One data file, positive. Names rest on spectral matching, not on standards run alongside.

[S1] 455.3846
83.060,42 [C4H7N2+] 84.044,168 [C4H6NO+] 95.086,24 101.071,37 129.065,179 [C5H9N2O2+] 130.050,999 [C5H8NO3+] 131.053,56 147.076,303 [C5H11N2O3+] 326.342,109 [C21H44NO+ (C5H7NO3 lost)] 327.346,29
Result: Ion formula C26H51N2O4+; adduct and structure open. Estimated probability 1.00. RT = 9.0 min

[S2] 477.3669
123.052,34 124.037,6 125.020,5 151.048,133 [C5H8N2NaO2+] 152.031,99 [C5H7NNaO3+] 169.058,175 [C5H10N2NaO3+] 170.062,15 432.349,6 460.340,32 [C26H47NNaO4+ (NH3 lost)] 461.345,12 477.367,999 [precursor]
Result: Ion C26H50N2NaO4+, likely [M+Na]+ of C26H50N2O4; structure open. Estimated probability 0.99. RT = 9.0 min.
Possible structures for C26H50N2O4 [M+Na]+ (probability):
  5-amino-2-(henicosanoylamino)-5-oxopentanoic acid, CCCCCCCCCCCCCCCCCCCCC(=O)NC(CCC(N)=O)C(=O)O (in silico), p=19%
  other, p=81%

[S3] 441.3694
81.070,31 [C6H9+] 83.085,26 [C6H11+] 85.101,40 [C6H13+] 87.055,225 [C3H7N2O+] 88.039,123 [C3H6NO2+] 95.085,86 [C7H11+] 97.101,32 [C7H13+] 98.023,35 [C4H4NO2+] 109.101,65 [C8H13+] 116.034,161 [C4H6NO3+] 123.117,39 [C9H15+] 133.061,999 [C4H9N2O3+] 134.063,53 309.316,75 [C21H41O+ (C4H8N2O3 lost)] 326.342,381 [C21H44NO+ (C4H5NO3 lost)] 327.347,94 424.343,154 425.345,47
Result: Asn-C21:0, C25H48N2O4, [M+H]+, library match (level 2). SMILES C(C(N)=O)C(NC(=O)CCCCCCCCCCCCCCCCCCCC)C(=O)O Chain, branch and double-bond positions are not determined. RT = 9.0 min

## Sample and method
MS platform: maXis
Preparation in this study: Fatty acids chemically coupled to amines; crude mixtures analysed by LC-MS/MS on a Bruker maXis Q-ToF in positive mode, Kinetex polar C18 column, water/acetonitrile with 0.1% formic acid gradient.
Method: LC-MS/MS positive mode, maXis Q-ToF
Run type: standard
Material: synthetic N-acyl amide mixture from C21:0 fatty acid
Project: Synthetic mixtures of acyl amides
